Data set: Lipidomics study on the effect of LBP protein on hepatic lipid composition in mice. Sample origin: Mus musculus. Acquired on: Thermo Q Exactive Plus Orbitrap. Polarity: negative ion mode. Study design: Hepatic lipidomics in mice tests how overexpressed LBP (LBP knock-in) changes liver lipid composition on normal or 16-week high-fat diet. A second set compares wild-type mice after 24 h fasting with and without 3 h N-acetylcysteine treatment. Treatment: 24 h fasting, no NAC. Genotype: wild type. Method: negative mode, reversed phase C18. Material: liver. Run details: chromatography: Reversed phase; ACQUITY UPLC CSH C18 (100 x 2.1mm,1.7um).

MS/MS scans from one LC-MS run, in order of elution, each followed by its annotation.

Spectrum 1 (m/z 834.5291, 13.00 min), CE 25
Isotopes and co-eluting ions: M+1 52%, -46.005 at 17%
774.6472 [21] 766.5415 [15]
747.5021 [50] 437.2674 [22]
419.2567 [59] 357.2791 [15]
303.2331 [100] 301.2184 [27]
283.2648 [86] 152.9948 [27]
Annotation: Ion formula C46H77NO10P-; adduct and structure open. Likely class: Glycerophospholipids.
Assigned peaks: 152.9948: C3H6O5P-; 283.2648: C18H35O2-; 303.2331: C20H31O2-; 357.2791: C24H37O2-; 419.2567: C21H40O6P-; 437.2674: C21H42O7P-

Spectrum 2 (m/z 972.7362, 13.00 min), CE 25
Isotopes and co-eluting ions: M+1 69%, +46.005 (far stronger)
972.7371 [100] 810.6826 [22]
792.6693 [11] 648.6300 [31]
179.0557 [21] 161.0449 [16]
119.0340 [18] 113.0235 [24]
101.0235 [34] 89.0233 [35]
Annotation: C54H102NO13-; most likely C54H103NO13 as [M-H]-. No structure assigned.
Assigned peaks: 89.0233: C3H5O3-; 101.0235: C4H5O3-; 113.0235: C5H5O3-; 119.0340: C4H7O4-; 161.0449: C6H9O5-; 179.0557: C6H11O6-; 648.6300: C42H82NO3-; 810.6826: C48H92NO8-; 972.7371: C54H102NO13- precursor

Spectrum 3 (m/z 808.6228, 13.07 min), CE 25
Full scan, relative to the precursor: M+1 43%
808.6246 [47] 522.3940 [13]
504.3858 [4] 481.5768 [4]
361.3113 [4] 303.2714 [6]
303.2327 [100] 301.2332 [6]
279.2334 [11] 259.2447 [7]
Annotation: C47H87NO7P-; most likely C47H88NO7P as [M-H]-. No structure assigned. Likely class: Glycerophospholipids.
Assigned peaks: 279.2334: C18H31O2-; 303.2327: C20H31O2-; 361.3113: C24H41O2-; 522.3940: C27H57NO6P-; 808.6246: C47H87NO7P- precursor

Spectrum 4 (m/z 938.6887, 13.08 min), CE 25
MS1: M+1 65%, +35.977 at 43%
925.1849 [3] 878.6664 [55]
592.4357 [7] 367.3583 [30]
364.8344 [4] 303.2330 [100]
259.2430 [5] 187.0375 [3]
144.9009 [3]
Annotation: Fragments are those of a phosphatidylcholine. Mass fits PC 20:4_24:0, C52H96NO8P, as [M+HCOO]-. Chain lengths come from the fragments; sn-positions and double-bond positions are open.
Assigned peaks: 259.2430: C19H31-; 303.2330: C20H31O2-; 367.3583: C24H47O2-; 592.4357: C31H63NO7P-

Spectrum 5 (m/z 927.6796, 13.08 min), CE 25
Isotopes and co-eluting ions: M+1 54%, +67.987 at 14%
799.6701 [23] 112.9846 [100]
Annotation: Ion formula C49H97N2NaO10P-; adduct and structure open. This ion alone may not settle the call.
Assigned peaks: 112.9846: C2H2NaO4-; 799.6701: C46H92N2O6P-

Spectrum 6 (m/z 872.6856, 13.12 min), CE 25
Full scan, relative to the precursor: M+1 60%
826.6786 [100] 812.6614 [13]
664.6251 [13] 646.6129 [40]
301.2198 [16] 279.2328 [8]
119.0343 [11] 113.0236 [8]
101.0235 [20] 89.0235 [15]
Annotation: Ion formula C49H94NO11-; adduct and structure open.
Assigned peaks: 89.0235: C3H5O3-; 101.0235: C4H5O3-; 113.0236: C5H5O3-; 119.0343: C4H7O4-; 279.2328: C18H31O2-; 646.6129: C42H80NO3-; 664.6251: C42H82NO4-; 812.6614: C47H90NO9- (C2H4O2 lost); 826.6786: C48H92NO9- (CH2O2 lost)

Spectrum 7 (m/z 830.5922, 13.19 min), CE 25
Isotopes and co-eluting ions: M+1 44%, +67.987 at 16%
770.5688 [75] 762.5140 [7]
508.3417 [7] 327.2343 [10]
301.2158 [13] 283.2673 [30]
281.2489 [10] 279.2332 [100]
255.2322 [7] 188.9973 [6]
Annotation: C45H85NO10P-; most likely C44H84NO8P as [M+HCOO]-. No structure assigned.
Assigned peaks: 255.2322: C16H31O2-; 279.2332: C18H31O2-; 281.2489: C18H33O2-; 508.3417: C25H51NO7P-; 770.5688: C43H81NO8P- (C2H4O2 lost)

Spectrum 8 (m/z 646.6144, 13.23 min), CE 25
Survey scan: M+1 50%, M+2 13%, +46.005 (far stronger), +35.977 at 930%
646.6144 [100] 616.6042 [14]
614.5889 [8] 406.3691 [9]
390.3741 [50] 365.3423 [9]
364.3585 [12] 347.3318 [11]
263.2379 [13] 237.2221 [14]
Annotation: Ion formula C42H80NO3-; adduct and structure open. Likely class: Sphingolipids.
Assigned peaks: 237.2221: C16H29O-; 263.2379: C18H31O-; 347.3318: C24H43O-; 364.3585: C24H46NO-; 365.3423: C24H45O2-; 390.3741: C26H48NO-; 406.3691: C26H48NO2-; 614.5889: C41H76NO2- (CH4O lost); 616.6042: C41H78NO2- (CH2O lost); 646.6144: C42H80NO3- precursor
